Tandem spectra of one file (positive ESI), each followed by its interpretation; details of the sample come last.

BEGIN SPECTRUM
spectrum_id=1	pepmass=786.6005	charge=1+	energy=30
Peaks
83.0854 , 0.03
85.1011 , 0.03
95.0853 , 0.09 C7H11+
97.1009 , 0.04
109.1009 , 0.06 C8H13+
111.1166 , 0.02
123.1166 , 0.05 C9H15+
137.1322 , 0.02
184.0732 , 0.14 C5H15NO4P+
263.2368 , 0.04 C18H31O+
306.2791 , 0.03
337.2733 , 0.02
383.3524 , 0.03
645.5814 , 1.00 C42H77O4+ loss of C2H8NO4P
646.5853 , 0.10
END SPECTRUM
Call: The ion is C44H85NO8P+. Likely class: Glycerophospholipids. Retention time: 16.9 min.

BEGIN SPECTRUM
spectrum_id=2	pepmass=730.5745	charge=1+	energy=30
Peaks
81.0698 , 0.09 C6H9+
83.0855 , 0.07 C6H11+
93.0697 , 0.03
95.0853 , 0.12 C7H11+
97.0646 , 0.04
97.1010 , 0.08 C7H13+
107.0852 , 0.03
109.1009 , 0.07 C8H13+
111.1164 , 0.03
121.1009 , 0.09 C9H13+
123.1166 , 0.04
135.1167 , 0.09 C10H15+
149.1324 , 0.05 C11H17+
247.2417 , 0.03
265.2522 , 0.03
294.3155 , 0.06 C20H40N+
307.2990 , 0.04 C21H39O+
308.3324 , 0.05
321.3143 , 0.03
325.2736 , 0.82 C20H37O3+
326.2768 , 0.04
339.2892 , 1.00 C21H39O3+
340.2928 , 0.05
353.3049 , 0.13 C22H41O3+
378.2774 , 0.03
392.2924 , 0.19 C20H43NO4P+
406.3079 , 0.15 C21H45NO4P+
589.5533 , 0.04
END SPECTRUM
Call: The ion is C41H81NO7P+. Likely class: Glycerophospholipids. Retention time: 16.9 min.

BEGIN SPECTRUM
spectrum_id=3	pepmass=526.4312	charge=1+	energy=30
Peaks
69.0389 , 0.11
89.0594 , 0.88
95.0496 , 0.12 C6H7O+
133.0858 , 1.00
171.0759 , 0.13
177.1104 , 0.17
327.2010 , 0.27 C14H31O8+ loss of C13H29N
523.1591 , 0.14
END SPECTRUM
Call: Ion C27H60NO8+, likely [M+NH4]+ of C27H56O8; structure open. Likely class: Organooxygen compounds. Retention time: 16.9 min.
Chance of each structure for C27H56O8 [M+NH4]+: CCCCCCCCCCCCCOCCOCCOCCOCCOCCOCCOCCO 19%; CCCCCCCCCCCC(C)OCCOCCOCCOCCOCCOCCOCCO (in silico) 10%; something else 71%

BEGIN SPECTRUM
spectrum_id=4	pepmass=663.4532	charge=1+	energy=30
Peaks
72.0670 , 0.02
152.1214 , 0.02
342.3122 , 0.02
375.3464 , 0.02
383.1430 , 0.04
439.2045 , 0.22
495.2658 , 1.00 C30H40O4P+ loss of C12H24
495.3582 , 0.05
496.2682 , 0.09
551.3282 , 0.53 C34H48O4P+ loss of C8H16
552.3323 , 0.04
607.3906 , 0.21 C38H56O4P+ loss of C4H8
END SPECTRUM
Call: C42H63O4P, seen as [M+H]+. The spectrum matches Tris(2,4-di-tert-butylphenyl)phosphate, c1cc(OP(=O)(Oc2ccc(C(C)(C)C)cc2C(C)(C)C)Oc2ccc(C(C)(C)C)cc2C(C)(C)C)c(C(C)(C)C)cc1C(C)(C)C (MSI level 2). Regioisomers cannot be ruled out by MS2. Belongs to Organic acids and derivatives / Organic phosphoric acids and derivatives. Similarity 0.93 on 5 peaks. Retention time: 16.9 min.

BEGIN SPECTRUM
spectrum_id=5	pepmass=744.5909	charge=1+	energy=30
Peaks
83.0856 , 0.41 C6H11+
102.0518 , 0.42
119.0203 , 0.40
168.0518 , 0.38
184.0734 , 0.53 C5H15NO4P+
194.9195 , 0.35
339.2904 , 1.00
344.7256 , 0.39
483.7169 , 0.37
603.5576 , 0.39 C39H73NO3+•
END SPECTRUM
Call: Level 3: PC O-34:2 | C42H82NO7P | [M+H]+. Retention time: 16.9 min.

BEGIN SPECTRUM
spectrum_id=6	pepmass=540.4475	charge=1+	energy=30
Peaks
68.9109 , 0.22
89.0597 , 0.67
133.0857 , 1.00
177.1114 , 0.37
202.8717 , 0.24
256.2638 , 0.94 C16H34NO+
283.2650 , 0.26
284.2944 , 0.50 C18H38NO+
311.2968 , 0.63
327.2011 , 0.39 C14H31O8+
END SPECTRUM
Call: The ion is C28H62NO8+. Likely class: Organooxygen compounds. Retention time: 16.9 min.

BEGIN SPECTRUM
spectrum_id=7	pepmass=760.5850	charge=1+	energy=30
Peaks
81.0699 , 0.06 C6H9+
89.0599 , 0.10
95.0855 , 0.12 C7H11+
97.1009 , 0.13 C7H13+
109.1013 , 0.05 C8H13+
113.0598 , 0.06 C6H9O2+
113.1344 , 0.05
133.0863 , 0.06
184.0734 , 0.17 C5H15NO4P+
265.0805 , 0.06
619.5659 , 1.00 C40H75O4+ loss of C2H8NO4P
620.5718 , 0.08
END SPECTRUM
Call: The ion is C42H83NO8P+. Likely class: Glycerophospholipids. Retention time: 16.9 min.

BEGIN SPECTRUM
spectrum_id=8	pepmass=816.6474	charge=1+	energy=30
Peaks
86.0962 , 0.03
184.0732 , 1.00 C5H15NO4P+
END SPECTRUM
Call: Ion C46H91NO8P+, likely [M+H]+ of C46H90NO8P; structure open. Likely class: Glycerophospholipids. Retention time: 16.9 min.

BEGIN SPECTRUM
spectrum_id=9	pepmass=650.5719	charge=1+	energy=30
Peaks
83.0863 , 0.18 C6H11+
95.0858 , 0.19 C7H11+
325.2739 , 0.25 C20H37O3+
337.2723 , 0.76 C21H37O3+
353.3065 , 1.00 C25H39N+•
615.5331 , 0.57 C40H71O4+ loss of H2O + NH3
END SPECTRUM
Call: The ion is C40H76NO5+. Likely class: Glycerolipids. Retention time: 16.9 min.

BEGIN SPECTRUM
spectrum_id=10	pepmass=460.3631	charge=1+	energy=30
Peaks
59.0603 , 0.67
88.1122 , 0.60
102.1281 , 0.43
116.0133 , 0.28
119.0856 , 0.82 C9H11+
159.0654 , 1.00 C7H11O4+
383.3147 , 0.43 C23H43O4+ loss of C2H7NO2
END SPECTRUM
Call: The ion is C25H50NO6+. Retention time: 16.9 min.

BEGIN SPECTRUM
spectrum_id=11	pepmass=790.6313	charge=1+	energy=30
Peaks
86.0963 , 0.02
184.0732 , 1.00 C5H15NO4P+
END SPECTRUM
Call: The ion is C44H89NO8P+. Likely class: Glycerophospholipids. Retention time: 16.9 min.

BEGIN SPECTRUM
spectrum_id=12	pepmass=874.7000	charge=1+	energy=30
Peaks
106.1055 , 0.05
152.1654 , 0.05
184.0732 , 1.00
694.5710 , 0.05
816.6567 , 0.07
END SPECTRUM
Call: Unassigned. Retention time: 16.8 min.

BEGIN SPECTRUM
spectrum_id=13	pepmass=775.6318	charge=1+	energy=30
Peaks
184.0731 , 1.00 C5H15NO4P+
185.0759 , 0.06
247.0799 , 0.05
250.2530 , 0.12 C17H32N+
408.3823 , 0.11 C26H50NO2+
616.5966 , 0.14
634.6100 , 0.25
END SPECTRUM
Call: The ion is C43H88N2O7P+. Likely class: Organic phosphoric acids and derivatives. Retention time: 16.9 min.

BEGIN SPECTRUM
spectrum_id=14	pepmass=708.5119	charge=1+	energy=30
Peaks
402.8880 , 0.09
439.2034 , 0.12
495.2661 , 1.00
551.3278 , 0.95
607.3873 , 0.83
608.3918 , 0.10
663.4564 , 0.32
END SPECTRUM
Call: Unassigned. Retention time: 16.9 min.

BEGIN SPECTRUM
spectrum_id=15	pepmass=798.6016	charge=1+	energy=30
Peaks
95.0851 , 0.11 C7H11+
97.1011 , 0.07 C7H13+
107.0858 , 0.10 C8H11+
109.1014 , 0.07 C8H13+
163.1487 , 0.11 C12H19+
184.0740 , 0.23
237.7788 , 0.06
397.3676 , 0.24 C25H49O3+
565.7467 , 0.06
657.5804 , 1.00 C43H77O4+ loss of C2H8NO4P
658.5906 , 0.06 C39H81NO4P+ loss of C6H4O4
END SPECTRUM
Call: The ion is C45H85NO8P+. Likely class: Glycerophospholipids. Retention time: 16.9 min.

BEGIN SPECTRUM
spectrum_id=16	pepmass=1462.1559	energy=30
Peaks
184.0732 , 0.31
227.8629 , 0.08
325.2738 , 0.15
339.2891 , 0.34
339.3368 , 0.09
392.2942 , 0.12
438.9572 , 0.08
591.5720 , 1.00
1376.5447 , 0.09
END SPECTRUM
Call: Unassigned. Retention time: 16.8 min.

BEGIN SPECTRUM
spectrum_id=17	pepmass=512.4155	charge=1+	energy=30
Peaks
59.0604 , 0.21
88.1119 , 0.33
89.0594 , 1.00 C4H9O2+
133.0855 , 0.94 C6H13O3+
185.0344 , 0.23
256.2623 , 0.28 C16H34NO+
307.3761 , 0.19
END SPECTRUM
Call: The ion is C26H58NO8+. Likely class: Organooxygen compounds. Retention time: 16.9 min.

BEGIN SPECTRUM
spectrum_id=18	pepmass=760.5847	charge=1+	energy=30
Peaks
81.0697 , 0.06 C6H9+
83.0854 , 0.05 C6H11+
85.1009 , 0.03
95.0852 , 0.09 C7H11+
97.1011 , 0.05 C7H13+
109.1008 , 0.06 C8H13+
111.1164 , 0.03
121.1010 , 0.03
123.1167 , 0.03
135.1169 , 0.04
137.1322 , 0.02
149.1323 , 0.02
294.2788 , 0.03
619.5655 , 1.00 C40H75O4+ loss of C2H8NO4P
620.5688 , 0.11
END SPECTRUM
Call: Fragments are those of a phosphatidylethanolamine. Mass fits PE 37:1, C42H82NO8P, as [M+H]+. Retention time: 16.8 min.

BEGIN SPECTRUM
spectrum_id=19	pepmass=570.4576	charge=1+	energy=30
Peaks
67.8950 , 0.15
89.0594 , 1.00 C4H9O2+
133.0860 , 0.89 C6H13O3+
177.1127 , 0.44 C8H17O4+
269.1166 , 0.17
371.2285 , 0.34
END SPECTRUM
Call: Ion C29H64NO9+, likely [M+NH4]+ of C29H60O9; structure open. Likely class: Organooxygen compounds. Retention time: 16.9 min.
Chance of each structure for C29H60O9 [M+NH4]+: CCCCCCCCCCCC(C)OCCOCCOCCOCCOCCOCCOCCOCCO 26%; CCCCCCCCCCCCCOCCOCCOCCOCCOCCOCCOCCOCCO 14%; CCCCCCCCCCC(CC)OCCOCCOCCOCCOCCOCCOCCOCCO (in silico) 4%; CCCCCCC(CCCCCC)OCCOCCOCCOCCOCCOCCOCCOCCO (in silico) 3%; something else 53%

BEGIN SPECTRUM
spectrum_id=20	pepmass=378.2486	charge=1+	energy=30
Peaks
74.0964 , 0.55 C4H12N+
97.0644 , 0.55 C6H9O+
99.0440 , 1.00 C5H7O2+
109.9622 , 0.49
123.0806 , 0.55 C8H11O+
END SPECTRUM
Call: The ion is C18H36NO7+. Retention time: 16.9 min.

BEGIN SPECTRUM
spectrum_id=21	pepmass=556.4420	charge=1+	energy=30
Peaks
60.9981 , 0.19
88.1117 , 0.48
89.0597 , 0.90 C4H9O2+
133.0860 , 1.00 C6H13O3+
177.1123 , 0.27 C8H17O4+
224.7810 , 0.20
296.1375 , 0.24
501.0964 , 0.28
549.9277 , 0.22
END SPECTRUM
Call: The ion is C28H62NO9+. Likely class: Organooxygen compounds. Retention time: 16.9 min.

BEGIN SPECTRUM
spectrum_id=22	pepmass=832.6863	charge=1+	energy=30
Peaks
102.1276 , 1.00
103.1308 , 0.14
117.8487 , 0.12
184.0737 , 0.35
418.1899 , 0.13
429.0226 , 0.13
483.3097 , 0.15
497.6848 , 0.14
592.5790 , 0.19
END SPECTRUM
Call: No confident match or formula. Retention time: 16.8 min.

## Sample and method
Sample origin: Caenorhabditis elegans
Mass spectrometer: Thermo Orbitrap ID-X Tribrid
This injection: method: positive mode lipidomics, C18; time: day 1 adult; genotype: osm-8(dr170) ptr-23(dr180) double mutant; material: whole worms (day 1 adults); medium: NGM plates with OP50, 51 mM NaCl; sample source: C.Elegans tissue
Dataset: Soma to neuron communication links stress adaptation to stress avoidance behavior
